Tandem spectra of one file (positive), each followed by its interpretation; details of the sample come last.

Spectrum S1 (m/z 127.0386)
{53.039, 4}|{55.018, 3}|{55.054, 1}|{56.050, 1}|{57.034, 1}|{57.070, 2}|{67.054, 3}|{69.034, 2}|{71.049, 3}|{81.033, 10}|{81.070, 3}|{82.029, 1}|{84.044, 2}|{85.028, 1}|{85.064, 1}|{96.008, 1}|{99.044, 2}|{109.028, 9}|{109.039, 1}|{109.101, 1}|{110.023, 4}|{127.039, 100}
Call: Ion formula C6H7O3+; adduct and structure open. Confidence 1.00. Eluted at 0.0 min.
Peaks:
  53.039 = C4H5+ loss of C2H2O3
  55.018 = C3H3O+ loss of C3H4O2
  55.054 = C4H7+ loss of C2O3
  57.034 = C3H5O+ loss of C3H2O2
  69.034 = C4H5O+ loss of C2H2O2
  71.049 = C4H7O+ loss of C2O2
  81.033 = C5H5O+ loss of CH2O2
  85.028 = C4H5O2+ loss of C2H2O
  99.044 = C5H7O2+ loss of CO
  109.028 = C6H5O2+ loss of H2O
  127.039 = C6H7O3+ (precursor)

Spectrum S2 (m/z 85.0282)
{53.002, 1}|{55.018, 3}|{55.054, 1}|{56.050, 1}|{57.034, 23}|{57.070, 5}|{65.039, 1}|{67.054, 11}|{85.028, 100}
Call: Ion C4H5O2+, likely [M+H]+ of C4H4O2; structure open. Confidence 0.97. Eluted at 0.0 min.
Peaks:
  55.018 = C3H3O+ loss of CH2O
  57.034 = C3H5O+ loss of CO
  85.028 = C4H5O2+ (precursor)

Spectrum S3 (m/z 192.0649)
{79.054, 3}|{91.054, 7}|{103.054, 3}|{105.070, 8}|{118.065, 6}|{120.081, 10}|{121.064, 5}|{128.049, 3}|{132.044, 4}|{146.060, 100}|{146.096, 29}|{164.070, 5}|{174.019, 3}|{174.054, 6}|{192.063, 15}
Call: Ion C10H10NO3+, likely [M+H]+ of C10H9NO3; structure open. Confidence 0.85. Eluted at 0.1 min.
Structure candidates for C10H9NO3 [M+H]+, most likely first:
  (2-oxo-2,3-dihydro-1H-indol-3-yl)acetic acid, O=C(O)CC1C(O)=Nc2ccccc21 0.48
  5-hydroxyindole-3-acetic acid, O=C(O)Cc1c[nH]c2ccc(O)cc12 0.10
  none of these 0.42
Peaks:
  91.054 = C7H7+ loss of C3H3NO3
  105.070 = C8H9+ loss of C2HNO3
  118.065 = C8H8N+ loss of C2H2O3
  120.081 = C8H10N+ loss of C2O3
  121.064 = C8H9O+ loss of C2HNO2
  132.044 = C8H6NO+ loss of C2H4O2
  146.060 = C9H8NO+ loss of CH2O2
  164.070 = C9H10NO2+ loss of CO
  174.054 = C10H8NO2+ loss of H2O
  192.063 = C10H10NO3+ (precursor)

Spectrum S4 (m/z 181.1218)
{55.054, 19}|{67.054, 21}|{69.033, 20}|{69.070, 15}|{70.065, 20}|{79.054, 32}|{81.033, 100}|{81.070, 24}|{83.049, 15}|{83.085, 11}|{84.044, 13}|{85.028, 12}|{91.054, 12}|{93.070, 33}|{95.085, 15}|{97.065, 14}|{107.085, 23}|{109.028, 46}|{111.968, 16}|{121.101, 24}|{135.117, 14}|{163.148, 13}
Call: Level 4: C11H17O2+. Eluted at 0.2 min.
Peaks:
  55.054 = C4H7+ loss of C7H10O2
  67.054 = C5H7+ loss of C6H10O2
  69.033 = C4H5O+ loss of C7H12O
  69.070 = C5H9+ loss of C6H8O2
  79.054 = C6H7+ loss of C5H10O2
  81.033 = C5H5O+ loss of C6H12O
  81.070 = C6H9+ loss of C5H8O2
  83.049 = C5H7O+ loss of C6H10O
  83.085 = C6H11+ loss of C5H6O2
  85.028 = C4H5O2+ loss of C7H12
  91.054 = C7H7+ loss of C4H10O2
  93.070 = C7H9+ loss of C4H8O2
  95.085 = C7H11+ loss of C4H6O2
  97.065 = C6H9O+ loss of C5H8O
  107.085 = C8H11+ loss of C3H6O2
  109.028 = C6H5O2+ loss of C5H12
  121.101 = C9H13+ loss of C2H4O2
  135.117 = C10H15+ loss of CH2O2

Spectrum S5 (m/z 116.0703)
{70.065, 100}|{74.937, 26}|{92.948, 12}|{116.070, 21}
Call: Ion formula C5H10NO2+; adduct and structure open. Class: Carboxylic acids and derivatives. Possibly formed in the source. Confidence 1.00. Eluted at 0.2 min.
Peaks:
  70.065 = C4H8N+ loss of CH2O2
  116.070 = C5H10NO2+ (precursor)

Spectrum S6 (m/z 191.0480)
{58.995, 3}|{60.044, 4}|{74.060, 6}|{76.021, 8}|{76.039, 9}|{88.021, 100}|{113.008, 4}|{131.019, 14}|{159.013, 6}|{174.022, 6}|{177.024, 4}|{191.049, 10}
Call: Ion C6H11N2O3S+, likely [M+H]+ of C6H10N2O3S; structure open. Class: Carboxylic acids and derivatives. Confidence 0.96. Eluted at 0.4 min.
Structure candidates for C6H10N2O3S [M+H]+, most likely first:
  2-[[(4R)-1,3-thiazolidine-4-carbonyl]amino]acetic acid, O=C(O)CNC(=O)C1CSCN1 (in silico) 0.22
  none of these 0.78
Peaks:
  60.044 = C2H6NO+ loss of C4H5NO2S
  74.060 = C3H8NO+ loss of C3H3NO2S
  76.021 = C2H6NS+ loss of C4H5NO3
  76.039 = C2H6NO2+ loss of C4H5NOS
  88.021 = C3H6NS+ loss of C3H5NO3
  174.022 = C6H8NO3S+ loss of NH3
  191.049 = C6H11N2O3S+ (precursor)

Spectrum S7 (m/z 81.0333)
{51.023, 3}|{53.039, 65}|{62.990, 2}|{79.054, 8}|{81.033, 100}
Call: Ion formula C5H5O+; adduct and structure open. Confidence 1.00. Eluted at 0.4 min.
Peaks:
  51.023 = C4H3+ loss of CH2O
  53.039 = C4H5+ loss of CO
  81.033 = C5H5O+ (precursor)

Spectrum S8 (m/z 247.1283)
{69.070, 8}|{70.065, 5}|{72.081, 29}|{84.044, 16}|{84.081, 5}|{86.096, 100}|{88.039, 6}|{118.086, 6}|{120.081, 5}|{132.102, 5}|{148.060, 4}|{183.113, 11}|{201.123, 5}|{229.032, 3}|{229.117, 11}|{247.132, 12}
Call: Ion C10H19N2O5+, likely [M+H]+ of C10H18N2O5; structure open. Class: Carboxylic acids and derivatives. Confidence 0.96. Eluted at 0.5 min.
Structure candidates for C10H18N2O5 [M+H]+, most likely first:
  Ile-Asp, CCC(C)C(N)C(=O)NC(CC(=O)O)C(=O)O 0.14
  Leu-Asp, CC(C)CC(N)C(=O)NC(CC(=O)O)C(=O)O 0.12
  Asp-Ile, CCC(C)C(NC(=O)C(N)CC(=O)O)C(=O)O 0.03
  none of these 0.71
Peaks:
  69.070 = C5H9+ loss of C5H10N2O5
  70.065 = C4H8N+ loss of C6H11NO5
  72.081 = C4H10N+ loss of C6H9NO5
  84.044 = C4H6NO+ loss of C6H13NO4
  84.081 = C5H10N+ loss of C5H9NO5
  86.096 = C5H12N+ loss of C5H7NO5
  88.039 = C3H6NO2+ loss of C7H13NO3
  118.086 = C5H12NO2+ loss of C5H7NO3
  120.081 = C8H10N+ loss of C2H9NO5
  132.102 = C6H14NO2+ loss of C4H5NO3
  183.113 = C9H15N2O2+ loss of CH2O2 + H2O
  201.123 = C9H17N2O3+ loss of CH2O2
  229.117 = C10H17N2O4+ loss of H2O

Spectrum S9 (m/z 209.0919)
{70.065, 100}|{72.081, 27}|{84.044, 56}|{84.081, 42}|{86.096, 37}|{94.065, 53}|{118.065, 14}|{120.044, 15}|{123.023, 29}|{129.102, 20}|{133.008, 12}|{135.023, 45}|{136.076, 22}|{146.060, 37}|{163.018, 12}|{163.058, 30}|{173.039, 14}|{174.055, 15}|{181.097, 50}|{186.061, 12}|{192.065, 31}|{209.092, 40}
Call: Tentative composition C10H13N2O3+. Confidence 0.84. Eluted at 0.6 min.
Structure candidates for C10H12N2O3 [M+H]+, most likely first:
  Kynurenine, Nc1ccccc1C(=O)CC(N)C(=O)O 0.30
  none of these 0.70
Peaks:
  70.065 = C4H8N+ loss of C6H5NO3
  72.081 = C4H10N+ loss of C6H3NO3
  84.044 = C4H6NO+ loss of C6H7NO2
  84.081 = C5H10N+ loss of C5H3NO3
  94.065 = C6H8N+ loss of C4H5NO3
  118.065 = C8H8N+ loss of C2H5NO3
  120.044 = C7H6NO+ loss of C3H7NO2
  136.076 = C8H10NO+ loss of C2H3NO2
  146.060 = C9H8NO+ loss of CH5NO2
  174.055 = C10H8NO2+ loss of H2O + NH3
  181.097 = C9H13N2O2+ loss of CO
  192.065 = C10H10NO3+ loss of NH3
  209.092 = C10H13N2O3+ (precursor)

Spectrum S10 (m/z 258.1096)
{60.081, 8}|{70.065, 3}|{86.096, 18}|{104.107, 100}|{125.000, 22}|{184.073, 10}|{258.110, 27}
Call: No confident match or formula. Eluted at 0.6 min.

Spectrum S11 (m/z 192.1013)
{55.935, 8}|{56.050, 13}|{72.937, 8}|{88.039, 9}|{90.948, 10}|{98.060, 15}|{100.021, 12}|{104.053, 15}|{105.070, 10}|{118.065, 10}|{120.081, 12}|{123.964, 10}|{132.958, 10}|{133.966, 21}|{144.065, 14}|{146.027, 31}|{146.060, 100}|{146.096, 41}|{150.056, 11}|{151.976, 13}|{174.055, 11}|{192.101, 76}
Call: Ion formula C11H14NO2+; adduct and structure open. Confidence 0.94. Eluted at 0.7 min.
Peaks:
  56.050 = C3H6N+ loss of C8H8O2
  88.039 = C3H6NO2+ loss of C8H8
  98.060 = C5H8NO+ loss of C6H6O
  105.070 = C8H9+ loss of C3H5NO2
  118.065 = C8H8N+ loss of C3H6O2
  120.081 = C8H10N+ loss of C3H4O2
  146.060 = C9H8NO+ loss of C2H6O
  146.096 = C10H12N+ loss of CH2O2
  192.101 = C11H14NO2+ (precursor)

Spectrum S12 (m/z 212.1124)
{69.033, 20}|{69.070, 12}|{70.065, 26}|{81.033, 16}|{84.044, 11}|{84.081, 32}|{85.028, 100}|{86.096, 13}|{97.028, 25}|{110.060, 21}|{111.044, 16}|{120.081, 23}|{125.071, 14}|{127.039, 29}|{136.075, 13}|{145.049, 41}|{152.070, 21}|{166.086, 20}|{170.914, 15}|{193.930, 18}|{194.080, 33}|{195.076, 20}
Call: Ion formula C7H18NO6+; adduct and structure open. Class: Organooxygen compounds. Confidence 1.00. Eluted at 0.7 min.
Peaks:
  69.033 = C4H5O+ loss of C3H13NO5
  69.070 = C5H9+ loss of C2H9NO6
  81.033 = C5H5O+ loss of C2H13NO5
  85.028 = C4H5O2+ loss of C3H13NO4
  97.028 = C5H5O2+ loss of C2H13NO4
  111.044 = C6H7O2+ loss of CH11NO4
  127.039 = C6H7O3+ loss of CH11NO3
  145.049 = C6H9O4+ loss of CH9NO2

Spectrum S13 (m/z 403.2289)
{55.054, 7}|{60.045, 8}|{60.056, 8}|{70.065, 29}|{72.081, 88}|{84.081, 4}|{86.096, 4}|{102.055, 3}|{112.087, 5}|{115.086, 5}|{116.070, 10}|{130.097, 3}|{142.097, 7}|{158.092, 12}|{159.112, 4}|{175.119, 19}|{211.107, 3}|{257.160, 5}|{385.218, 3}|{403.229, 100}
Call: Ion C16H31N6O6+, likely [M+H]+ of C16H30N6O6; structure open. Class: Polypeptides. Confidence 0.99. Eluted at 0.7 min.
Peaks:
  55.054 = C4H7+
  60.045 = C2H6NO+
  70.065 = C4H8N+
  72.081 = C4H10N+
  84.081 = C5H10N+
  86.096 = C5H12N+
  112.087 = C5H10N3+
  115.086 = C5H11N2O+
  116.070 = C5H10NO2+
  142.097 = C6H12N3O+
  158.092 = C6H12N3O2+
  159.112 = C7H15N2O2+
  175.119 = C6H15N4O2+
  257.160 = C11H21N4O3+ loss of C5H10N2O3
  403.229 = C16H31N6O6+ (precursor)

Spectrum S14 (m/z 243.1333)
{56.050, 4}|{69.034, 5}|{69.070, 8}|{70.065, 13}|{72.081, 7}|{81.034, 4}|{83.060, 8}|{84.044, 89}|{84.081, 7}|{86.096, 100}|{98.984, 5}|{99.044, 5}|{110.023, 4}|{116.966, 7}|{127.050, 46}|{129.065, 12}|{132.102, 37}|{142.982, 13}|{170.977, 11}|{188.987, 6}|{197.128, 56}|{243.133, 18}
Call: Ion formula C11H19N2O4+; adduct and structure open. Class: Carboxylic acids and derivatives. Confidence 1.00. Eluted at 0.7 min.
Peaks:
  56.050 = C3H6N+ loss of C8H13NO4
  69.034 = C4H5O+ loss of C7H14N2O3
  69.070 = C5H9+ loss of C6H10N2O4
  70.065 = C4H8N+ loss of C7H11NO4
  72.081 = C4H10N+ loss of C7H9NO4
  81.034 = C5H5O+ loss of C6H14N2O3
  83.060 = C4H7N2+ loss of C7H12O4
  84.044 = C4H6NO+ loss of C7H13NO3
  84.081 = C5H10N+ loss of C6H9NO4
  86.096 = C5H12N+ loss of C6H7NO4
  99.044 = C5H7O2+ loss of C6H12N2O2
  110.023 = C5H4NO2+ loss of C6H15NO2
  127.050 = C5H7N2O2+ loss of C6H12O2
  129.065 = C5H9N2O2+ loss of C6H10O2
  132.102 = C6H14NO2+ loss of C5H5NO2
  197.128 = C10H17N2O2+ loss of CH2O2
  243.133 = C11H19N2O4+ (precursor)

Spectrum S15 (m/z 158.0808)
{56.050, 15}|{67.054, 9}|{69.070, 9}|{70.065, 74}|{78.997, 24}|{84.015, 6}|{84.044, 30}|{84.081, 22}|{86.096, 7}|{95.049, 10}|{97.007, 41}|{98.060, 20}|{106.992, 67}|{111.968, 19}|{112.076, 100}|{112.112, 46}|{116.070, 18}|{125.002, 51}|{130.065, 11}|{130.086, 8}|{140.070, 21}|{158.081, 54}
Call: Ion formula C7H12NO3+; adduct and structure open. Confidence 0.94. Eluted at 1.0 min.
Peaks:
  56.050 = C3H6N+ loss of C4H6O3
  67.054 = C5H7+ loss of C2H5NO3
  69.070 = C5H9+ loss of C2H3NO3
  70.065 = C4H8N+ loss of C3H4O3
  84.044 = C4H6NO+ loss of C3H6O2
  84.081 = C5H10N+ loss of C2H2O3
  86.096 = C5H12N+ loss of C2O3
  95.049 = C6H7O+ loss of CH5NO2
  98.060 = C5H8NO+ loss of C2H4O2
  112.076 = C6H10NO+ loss of CH2O2
  116.070 = C5H10NO2+ loss of C2H2O
  130.086 = C6H12NO2+ loss of CO
  140.070 = C7H10NO2+ loss of H2O
  158.081 = C7H12NO3+ (precursor)

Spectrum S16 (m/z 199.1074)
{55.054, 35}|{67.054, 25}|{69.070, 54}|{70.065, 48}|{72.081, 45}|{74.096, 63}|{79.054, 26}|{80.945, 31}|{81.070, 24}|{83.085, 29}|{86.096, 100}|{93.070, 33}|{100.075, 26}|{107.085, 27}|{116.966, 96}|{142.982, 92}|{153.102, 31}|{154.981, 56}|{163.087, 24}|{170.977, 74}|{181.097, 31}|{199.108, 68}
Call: Ion formula C9H15N2O3+; adduct and structure open. Confidence 0.99. Eluted at 1.1 min.
Structure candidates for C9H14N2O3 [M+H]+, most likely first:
  Metharbital, CCC1(CC)C(=O)NC(=O)N(C)C1=O 0.12
  none of these 0.88
Peaks:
  55.054 = C4H7+ loss of C5H8N2O3
  67.054 = C5H7+ loss of C4H8N2O3
  69.070 = C5H9+ loss of C4H6N2O3
  70.065 = C4H8N+ loss of C5H7NO3
  72.081 = C4H10N+ loss of C5H5NO3
  74.096 = C4H12N+ loss of C5H3NO3
  79.054 = C6H7+ loss of C3H8N2O3
  81.070 = C6H9+ loss of C3H6N2O3
  83.085 = C6H11+ loss of C3H4N2O3
  86.096 = C5H12N+ loss of C4H3NO3
  93.070 = C7H9+ loss of C2H6N2O3
  100.075 = C5H10NO+ loss of C4H5NO2
  107.085 = C8H11+ loss of CH4N2O3
  153.102 = C8H13N2O+ loss of CH2O2
  163.087 = C9H11N2O+ loss of 2 H2O
  181.097 = C9H13N2O2+ loss of H2O
  199.108 = C9H15N2O3+ (precursor)

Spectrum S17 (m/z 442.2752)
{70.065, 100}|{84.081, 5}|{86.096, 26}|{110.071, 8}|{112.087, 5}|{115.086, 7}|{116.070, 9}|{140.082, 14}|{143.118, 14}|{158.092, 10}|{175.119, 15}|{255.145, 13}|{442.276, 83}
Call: Ion C19H36N7O5+, likely [M+H]+ of C19H35N7O5; structure open. Class: Polypeptides. Confidence 0.99. Eluted at 1.1 min.
Peaks:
  70.065 = C4H8N+
  84.081 = C5H10N+
  86.096 = C5H12N+
  110.071 = C5H8N3+
  112.087 = C5H10N3+
  115.086 = C5H11N2O+
  116.070 = C5H10NO2+
  140.082 = C6H10N3O+
  143.118 = C7H15N2O+
  158.092 = C6H12N3O2+
  175.119 = C6H15N4O2+
  255.145 = C11H19N4O3+ loss of C8H17N3O2
  442.276 = C19H36N7O5+ (precursor)

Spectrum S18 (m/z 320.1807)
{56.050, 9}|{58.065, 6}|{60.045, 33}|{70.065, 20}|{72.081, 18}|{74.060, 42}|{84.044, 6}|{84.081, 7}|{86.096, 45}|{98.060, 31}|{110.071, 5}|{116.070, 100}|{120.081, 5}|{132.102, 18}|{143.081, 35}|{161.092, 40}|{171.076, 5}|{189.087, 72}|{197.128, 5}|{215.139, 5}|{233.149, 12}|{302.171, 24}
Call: Ion C13H26N3O6+, likely [M+H]+ of C13H25N3O6; structure open. Class: Carboxylic acids and derivatives. Confidence 0.99. Eluted at 1.2 min.
Structure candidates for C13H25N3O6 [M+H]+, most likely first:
  Ser-Thr-Ile, CCC(C)C(NC(=O)C(NC(=O)C(N)CO)C(C)O)C(=O)O 0.11
  Ser-Thr-Leu, CC(C)CC(NC(=O)C(NC(=O)C(N)CO)C(C)O)C(=O)O 0.09
  none of these 0.80
Peaks:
  56.050 = C3H6N+
  58.065 = C3H8N+
  60.045 = C2H6NO+
  70.065 = C4H8N+
  72.081 = C4H10N+
  74.060 = C3H8NO+
  84.044 = C4H6NO+
  84.081 = C5H10N+
  86.096 = C5H12N+
  98.060 = C5H8NO+
  110.071 = C5H8N3+
  116.070 = C5H10NO2+
  120.081 = C8H10N+
  132.102 = C6H14NO2+ loss of C7H12N2O4
  143.081 = C6H11N2O2+ loss of C7H15NO4
  161.092 = C6H13N2O3+ loss of C7H13NO3
  171.076 = C7H11N2O3+ loss of C6H15NO3
  189.087 = C7H13N2O4+ loss of C6H13NO2
  197.128 = C10H17N2O2+ loss of C3H9NO4
  215.139 = C10H19N2O3+ loss of C3H7NO3
  233.149 = C10H21N2O4+ loss of C3H5NO2
  302.171 = C13H24N3O5+ loss of H2O

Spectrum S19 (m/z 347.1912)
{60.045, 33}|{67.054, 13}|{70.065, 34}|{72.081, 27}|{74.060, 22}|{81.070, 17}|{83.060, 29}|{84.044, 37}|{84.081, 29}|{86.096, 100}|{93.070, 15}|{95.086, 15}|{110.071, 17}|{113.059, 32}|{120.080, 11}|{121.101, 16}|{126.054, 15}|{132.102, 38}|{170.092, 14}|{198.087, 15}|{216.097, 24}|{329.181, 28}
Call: Ion C14H27N4O6+, likely [M+H]+ of C14H26N4O6; structure open. Confidence 0.98. Eluted at 1.3 min.
Peaks:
  60.045 = C2H6NO+
  67.054 = C5H7+
  70.065 = C4H8N+
  72.081 = C4H10N+
  74.060 = C3H8NO+
  81.070 = C6H9+
  83.060 = C4H7N2+
  84.044 = C4H6NO+
  84.081 = C5H10N+
  86.096 = C5H12N+
  93.070 = C7H9+
  95.086 = C7H11+
  110.071 = C5H8N3+
  113.059 = C6H9O2+
  120.080 = C8H10N+
  121.101 = C9H13+
  126.054 = C6H8NO2+
  132.102 = C6H14NO2+
  170.092 = C7H12N3O2+ loss of C7H15NO4
  198.087 = C8H12N3O3+ loss of C6H15NO3
  216.097 = C8H14N3O4+ loss of C6H13NO2
  329.181 = C14H25N4O5+ loss of H2O

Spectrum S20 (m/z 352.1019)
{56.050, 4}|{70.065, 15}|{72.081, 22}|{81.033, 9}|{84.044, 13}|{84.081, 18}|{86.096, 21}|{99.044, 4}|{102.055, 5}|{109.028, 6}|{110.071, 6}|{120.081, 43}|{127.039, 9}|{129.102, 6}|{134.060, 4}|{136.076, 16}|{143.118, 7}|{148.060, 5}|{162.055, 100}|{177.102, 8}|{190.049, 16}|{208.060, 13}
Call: Ion formula C16H18NO8+; adduct and structure open. Confidence 0.99. Eluted at 1.4 min.
Peaks:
  56.050 = C3H6N+
  70.065 = C4H8N+
  72.081 = C4H10N+
  81.033 = C5H5O+
  84.044 = C4H6NO+
  84.081 = C5H10N+
  86.096 = C5H12N+
  99.044 = C5H7O2+
  102.055 = C4H8NO2+
  109.028 = C6H5O2+
  120.081 = C8H10N+
  127.039 = C6H7O3+
  136.076 = C8H10NO+
  148.060 = C5H10NO4+
  162.055 = C9H8NO2+ loss of C7H10O6
  190.049 = C10H8NO3+ loss of C6H10O5
  208.060 = C10H10NO4+ loss of C6H8O4

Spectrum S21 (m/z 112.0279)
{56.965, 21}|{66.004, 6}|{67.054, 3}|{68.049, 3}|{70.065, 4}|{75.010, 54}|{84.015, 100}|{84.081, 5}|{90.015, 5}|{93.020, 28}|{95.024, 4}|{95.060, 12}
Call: Unassigned. Eluted at 1.5 min.

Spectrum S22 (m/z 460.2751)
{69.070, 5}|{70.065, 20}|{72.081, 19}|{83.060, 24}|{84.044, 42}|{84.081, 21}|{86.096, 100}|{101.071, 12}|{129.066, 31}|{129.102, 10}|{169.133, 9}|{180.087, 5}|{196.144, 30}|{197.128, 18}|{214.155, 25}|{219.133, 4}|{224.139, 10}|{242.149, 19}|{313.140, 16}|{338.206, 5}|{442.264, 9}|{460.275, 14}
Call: Ion C20H38N5O7+, likely [M+H]+ of C20H37N5O7; structure open. Confidence 0.94. Eluted at 1.5 min.
Peaks:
  69.070 = C5H9+
  70.065 = C4H8N+
  72.081 = C4H10N+
  83.060 = C4H7N2+
  84.044 = C4H6NO+
  84.081 = C5H10N+
  86.096 = C5H12N+
  101.071 = C4H9N2O+
  129.066 = C5H9N2O2+
  129.102 = C6H13N2O+
  169.133 = C9H17N2O+
  196.144 = C10H18N3O+
  197.128 = C10H17N2O2+
  214.155 = C10H20N3O2+
  219.133 = C9H19N2O4+
  224.139 = C11H18N3O2+
  242.149 = C11H20N3O3+
  338.206 = C17H28N3O4+ loss of C3H10N2O3
  442.264 = C20H36N5O6+ loss of H2O
  460.275 = C20H38N5O7+ (precursor)

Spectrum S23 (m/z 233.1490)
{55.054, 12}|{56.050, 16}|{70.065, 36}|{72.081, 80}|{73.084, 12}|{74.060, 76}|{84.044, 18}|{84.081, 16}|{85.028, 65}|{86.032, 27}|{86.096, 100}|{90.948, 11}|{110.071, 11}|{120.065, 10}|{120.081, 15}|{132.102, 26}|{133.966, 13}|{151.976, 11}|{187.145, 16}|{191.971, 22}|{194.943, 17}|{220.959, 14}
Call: Level 3: C10H20N2O4 | [M+H]+ | Threonylleucine or isomer | C(N)(C(=O)NC(CC(C)C)C(=O)O)C(C)O The isomer Thr-Ile (CCC(C)C(NC(=O)C(N)C(C)O)C(=O)O) fits about as well. Belongs to Organic acids and derivatives > Carboxylic acids and derivatives. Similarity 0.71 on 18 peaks. Eluted at 1.6 min.
Peaks:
  55.054 = C4H7+ loss of C6H14N2O4
  56.050 = C3H6N+ loss of C7H15NO4
  70.065 = C4H8N+ loss of C6H13NO4
  72.081 = C4H10N+ loss of C6H11NO4
  74.060 = C3H8NO+ loss of C7H13NO3
  84.044 = C4H6NO+ loss of C6H15NO3
  84.081 = C5H10N+ loss of C5H11NO4
  86.096 = C5H12N+ loss of C5H9NO4
  120.081 = C8H10N+ loss of C2H11NO4
  132.102 = C6H14NO2+ loss of C4H7NO2
  187.145 = C9H19N2O2+ loss of CH2O2

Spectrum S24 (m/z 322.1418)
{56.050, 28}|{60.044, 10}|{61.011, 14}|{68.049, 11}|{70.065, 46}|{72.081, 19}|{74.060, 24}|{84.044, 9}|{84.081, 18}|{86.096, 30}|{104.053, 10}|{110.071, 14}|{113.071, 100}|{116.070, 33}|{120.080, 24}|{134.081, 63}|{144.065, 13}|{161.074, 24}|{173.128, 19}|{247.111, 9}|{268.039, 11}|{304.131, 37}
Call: Ion C12H24N3O5S+, likely [M+H]+ of C12H23N3O5S; structure open. Class: Carboxylic acids and derivatives. Confidence 0.99. Eluted at 1.7 min.
Structure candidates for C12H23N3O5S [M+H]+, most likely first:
  COC(=O)C(NC(=O)C(CCSC)NC(=O)CN)C(C)O (in silico) 0.19
  none of these 0.81
Peaks:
  56.050 = C3H6N+
  60.044 = C2H6NO+
  61.011 = C2H5S+
  68.049 = C4H6N+
  70.065 = C4H8N+
  72.081 = C4H10N+
  74.060 = C3H8NO+
  84.044 = C4H6NO+
  84.081 = C5H10N+
  86.096 = C5H12N+
  104.053 = C4H10NS+
  110.071 = C5H8N3+
  113.071 = C5H9N2O+
  116.070 = C5H10NO2+
  120.080 = C8H10N+
  134.081 = C5H12NO3+ loss of C7H12N2O2S
  144.065 = C6H10NO3+ loss of C6H14N2O2S
  161.074 = C6H13N2OS+ loss of C6H11NO4
  173.128 = C8H17N2O2+ loss of C4H7NO3S
  247.111 = C10H19N2O3S+ loss of C2H5NO2
  304.131 = C12H22N3O4S+ loss of H2O

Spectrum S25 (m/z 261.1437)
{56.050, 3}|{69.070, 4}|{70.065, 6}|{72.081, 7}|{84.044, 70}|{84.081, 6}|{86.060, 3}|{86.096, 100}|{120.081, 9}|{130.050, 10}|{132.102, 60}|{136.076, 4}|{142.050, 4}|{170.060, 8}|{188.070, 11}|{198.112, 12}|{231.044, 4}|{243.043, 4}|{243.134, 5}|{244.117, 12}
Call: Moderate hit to gamma-Glutamylleucine, CC(C)CC(NC(=O)CCC(N)C(=O)O)C(=O)O; C11H20N2O5 as [M+H]+. The formula is firmer than the structure. Compound class: Organic acids and derivatives > Carboxylic acids and derivatives. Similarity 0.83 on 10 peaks. Eluted at 1.8 min.
Peaks:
  56.050 = C3H6N+
  84.044 = C4H6NO+ loss of C7H15NO4
  86.060 = C4H8NO+ loss of C7H13NO4
  86.096 = C5H12N+ loss of C6H9NO5
  130.050 = C5H8NO3+ loss of C6H13NO2
  132.102 = C6H14NO2+ loss of C5H7NO3
  142.050 = C6H8NO3+ loss of C5H13NO2
  198.112 = C10H16NO3+ loss of CH5NO2
  244.117 = C11H18NO5+ loss of NH3

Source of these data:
Source: Mus musculus
MS platform: Q Exactive
Preparation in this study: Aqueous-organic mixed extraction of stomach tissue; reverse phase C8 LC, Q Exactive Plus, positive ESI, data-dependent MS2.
Stomach position: right
Health: Chagas disease (infected)
Method: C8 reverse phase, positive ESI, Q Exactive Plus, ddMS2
Time: 89 days
Material: stomach tissue
Study: Mice GIMap Stomach Positive
MassIVE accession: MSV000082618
